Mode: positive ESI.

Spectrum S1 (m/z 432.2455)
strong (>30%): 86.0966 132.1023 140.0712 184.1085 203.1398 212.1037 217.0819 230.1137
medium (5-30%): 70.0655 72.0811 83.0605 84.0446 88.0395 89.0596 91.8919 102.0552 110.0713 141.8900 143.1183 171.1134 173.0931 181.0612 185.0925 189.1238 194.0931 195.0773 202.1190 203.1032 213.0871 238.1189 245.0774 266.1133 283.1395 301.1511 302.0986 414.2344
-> Likely formula C18H33N5O7 ([M+H]+, ion C18H34N5O7+). (p = 0.93). Elutes at 78 s.
Structure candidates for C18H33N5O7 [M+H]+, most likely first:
CC(C)CC(NC(=O)C(C)NC(=O)C(NC(=O)C(N)CCC(N)=O)C(C)O)C(=O)O (in silico) (0.11)
CCC(C)C(NC(=O)C(C)NC(=O)C(NC(=O)C(N)CCC(N)=O)C(C)O)C(=O)O (in silico) (0.05)
none of these (0.84)
Peak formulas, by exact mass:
m/z 70.0655 C4H8N+
m/z 72.0811 C4H10N+
m/z 83.0605 C4H7N2+
m/z 84.0446 C4H6NO+
m/z 86.0966 C5H12N+
m/z 88.0395 C3H6NO2+
m/z 89.0596 C4H9O2+
m/z 102.0552 C4H8NO2+
m/z 110.0713 C5H8N3+
m/z 132.1023 C6H14NO2+
m/z 140.0712 C7H10NO2+
m/z 143.1183 C7H15N2O+
m/z 171.1134 C8H15N2O2+
m/z 173.0931 C7H13N2O3+
m/z 181.0612 C8H9N2O3+
m/z 184.1085 C8H14N3O2+
m/z 185.0925 C8H13N2O3+
m/z 189.1238 C8H17N2O3+
m/z 194.0931 C9H12N3O2+
m/z 195.0773 C9H11N2O3+
m/z 202.1190 C8H16N3O3+
m/z 203.1032 C8H15N2O4+
m/z 203.1398 C9H19N2O3+
m/z 212.1037 C9H14N3O3+
m/z 213.0871 C9H13N2O4+
m/z 217.0819 C8H13N2O5+
m/z 230.1137 C9H16N3O4+
m/z 238.1189 C11H16N3O3+
m/z 245.0774 C9H13N2O6+
m/z 301.1511 C12H21N4O5+
m/z 302.0986 C11H16N3O7+
m/z 414.2344 C18H32N5O6+ (H2O lost)

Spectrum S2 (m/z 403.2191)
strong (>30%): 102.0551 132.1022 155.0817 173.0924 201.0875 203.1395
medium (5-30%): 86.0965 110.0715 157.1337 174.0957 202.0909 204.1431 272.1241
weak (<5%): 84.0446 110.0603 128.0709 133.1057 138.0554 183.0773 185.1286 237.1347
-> Likely formula C17H30N4O7 ([M+H]+, ion C17H31N4O7+). (p = 0.98). Elutes at 87 s.
Peak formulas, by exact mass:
m/z 86.0965 C5H12N+
m/z 102.0551 C4H8NO2+
m/z 110.0715 C5H8N3+
m/z 132.1022 C6H14NO2+
m/z 155.0817 C7H11N2O2+
m/z 157.1337 C8H17N2O+
m/z 173.0924 C7H13N2O3+
m/z 201.0875 C8H13N2O4+
m/z 203.1395 C9H19N2O3+
m/z 272.1241 C11H18N3O5+

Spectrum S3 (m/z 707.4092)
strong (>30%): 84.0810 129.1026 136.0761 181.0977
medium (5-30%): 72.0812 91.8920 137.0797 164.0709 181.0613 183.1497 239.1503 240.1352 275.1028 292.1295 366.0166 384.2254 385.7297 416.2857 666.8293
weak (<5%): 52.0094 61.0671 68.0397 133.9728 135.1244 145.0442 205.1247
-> Likely formula C33H54N8O9 ([M+H]+, ion C33H55N8O9+). Likely class: Carboxylic acids and derivatives. (p = 0.95). Elutes at 85 s.
Structure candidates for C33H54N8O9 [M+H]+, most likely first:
CC(NC(=O)C(NC(=O)C(NC(=O)C(CCCCN)NC(=O)C(CCC(N)=O)NC(=O)C(N)Cc1ccc(O)cc1)C(C)C)C(C)C)C(=O)O (in silico) (0.19)
none of these (0.81)
Peak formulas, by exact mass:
m/z 72.0812 C4H10N+
m/z 84.0810 C5H10N+
m/z 129.1026 C6H13N2O+
m/z 133.9728 C2NO6+
m/z 135.1244 C4H15N4O+
m/z 136.0761 C8H10NO+
m/z 164.0709 C9H10NO2+
m/z 181.0613 C8H9N2O3+
m/z 181.0977 C9H13N2O2+
m/z 183.1497 C10H19N2O+
m/z 239.1503 C11H19N4O2+
m/z 240.1352 C11H18N3O3+
m/z 275.1028 C14H15N2O4+
m/z 292.1295 C14H18N3O4+
m/z 384.2254 C17H30N5O5+

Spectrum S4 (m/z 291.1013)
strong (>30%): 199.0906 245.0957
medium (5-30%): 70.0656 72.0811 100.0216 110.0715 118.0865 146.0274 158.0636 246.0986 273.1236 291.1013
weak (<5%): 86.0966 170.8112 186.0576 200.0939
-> Likely formula C11H18N2O5S ([M+H]+, ion C11H19N2O5S+). Likely class: Carboxylic acids and derivatives. (p = 0.99). Elutes at 79 s.
Structure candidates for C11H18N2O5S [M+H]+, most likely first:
CC(C)C(NC(=O)C1CSCC(C(=O)O)N1)C(=O)O (in silico) (0.19)
none of these (0.81)
Peak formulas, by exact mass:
m/z 70.0656 C4H8N+
m/z 72.0811 C4H10N+
m/z 86.0966 C5H12N+
m/z 100.0216 C4H6NS+
m/z 118.0865 C5H12NO2+
m/z 146.0274 C5H8NO2S+
m/z 158.0636 C7H12NOS+
m/z 199.0906 C9H15N2OS+ (C2H4O4 lost)
m/z 245.0957 C10H17N2O3S+ (CH2O2 lost)
m/z 291.1013 C11H19N2O5S+ precursor

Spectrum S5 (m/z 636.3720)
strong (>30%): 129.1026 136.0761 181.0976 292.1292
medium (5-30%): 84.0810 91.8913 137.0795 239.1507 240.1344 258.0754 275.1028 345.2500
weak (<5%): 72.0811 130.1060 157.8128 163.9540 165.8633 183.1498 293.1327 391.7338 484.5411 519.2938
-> Likely formula C30H49N7O8 ([M+H]+, ion C30H50N7O8+). Likely class: Carboxylic acids and derivatives. (p = 0.99). Elutes at 85 s.
Structure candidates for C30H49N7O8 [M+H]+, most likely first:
CC(C)C(NC(=O)C(NC(=O)C(CCCCN)NC(=O)C(CCC(N)=O)NC(=O)C(N)Cc1ccc(O)cc1)C(C)C)C(=O)O (in silico) (0.22)
none of these (0.78)
Peak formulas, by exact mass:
m/z 84.0810 C5H10N+
m/z 129.1026 C6H13N2O+
m/z 136.0761 C8H10NO+
m/z 181.0976 C9H13N2O2+
m/z 183.1498 C10H19N2O+
m/z 239.1507 C11H19N4O2+
m/z 240.1344 C11H18N3O3+
m/z 275.1028 C14H15N2O4+
m/z 292.1292 C14H18N3O4+
m/z 345.2500 C16H33N4O4+
m/z 519.2938 C25H39N6O6+

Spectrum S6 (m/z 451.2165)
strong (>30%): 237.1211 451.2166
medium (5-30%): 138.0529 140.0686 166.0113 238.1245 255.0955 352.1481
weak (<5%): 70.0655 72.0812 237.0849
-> Likely formula C19H32N4O7 ([M+Na]+, ion C19H32N4NaO7+). (p = 0.99). Elutes at 92 s.
Structure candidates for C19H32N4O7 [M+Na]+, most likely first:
CC(C)C(N)C(=O)NC(CC(=O)O)C(=O)N1CCCC1C(=O)NC(C(=O)O)C(C)C (in silico) (0.14)
none of these (0.86)
Peak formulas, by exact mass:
m/z 70.0655 C4H8N+
m/z 138.0529 C5H9NNaO2+
m/z 140.0686 C5H11NNaO2+
m/z 166.0113 C5H5NNaO4+
m/z 237.0849 C9H14N2NaO4+
m/z 237.1211 C10H18N2NaO3+
m/z 255.0955 C9H16N2NaO5+
m/z 352.1481 C14H23N3NaO6+ (C5H9NO lost)
m/z 451.2166 C19H32N4NaO7+ precursor

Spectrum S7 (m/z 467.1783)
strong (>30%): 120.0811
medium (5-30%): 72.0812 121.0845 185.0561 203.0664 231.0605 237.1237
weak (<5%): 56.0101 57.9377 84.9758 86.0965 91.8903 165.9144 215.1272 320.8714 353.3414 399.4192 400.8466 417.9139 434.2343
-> Likely formula C20H26N4O9 ([M+H]+, ion C20H27N4O9+). (p = 0.96). Elutes at 96 s.
Structure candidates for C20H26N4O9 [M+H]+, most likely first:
CC(NC(=O)C(Cc1ccccc1)NC(=O)C(CC(=O)O)NC(=O)C(N)CC(=O)O)C(=O)O (in silico) (0.18)
none of these (0.82)
Peak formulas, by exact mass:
m/z 72.0812 C4H10N+
m/z 86.0965 C5H12N+
m/z 120.0811 C8H10N+
m/z 185.0561 C7H9N2O4+
m/z 203.0664 C7H11N2O5+
m/z 215.1272 C11H19O4+
m/z 237.1237 C12H17N2O3+

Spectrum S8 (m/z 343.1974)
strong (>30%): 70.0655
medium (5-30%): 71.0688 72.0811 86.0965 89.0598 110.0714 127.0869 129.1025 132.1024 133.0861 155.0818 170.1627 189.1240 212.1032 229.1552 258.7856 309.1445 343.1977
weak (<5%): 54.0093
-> Likely formula C15H26N4O5 ([M+H]+, ion C15H27N4O5+). Likely class: Polypeptides. (p = 0.96). Elutes at 82 s.
Peak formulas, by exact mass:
m/z 70.0655 C4H8N+
m/z 72.0811 C4H10N+
m/z 86.0965 C5H12N+
m/z 89.0598 C4H9O2+
m/z 110.0714 C5H8N3+
m/z 127.0869 C6H11N2O+
m/z 129.1025 C6H13N2O+
m/z 132.1024 C6H14NO2+
m/z 133.0861 C6H13O3+
m/z 155.0818 C7H11N2O2+
m/z 189.1240 C8H17N2O3+
m/z 212.1032 C9H14N3O3+
m/z 229.1552 C11H21N2O3+
m/z 343.1977 C15H27N4O5+ precursor

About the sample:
Sample origin: Homo sapiens
Mass spectrometer: Q Exactive
Preparation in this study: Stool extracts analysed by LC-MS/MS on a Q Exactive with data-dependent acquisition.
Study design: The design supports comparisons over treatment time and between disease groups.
Sample: time: week 6; material: feces; clinical group: inflammatory bowel disease
Title: Untargeted Metabolomics Samples UCSD
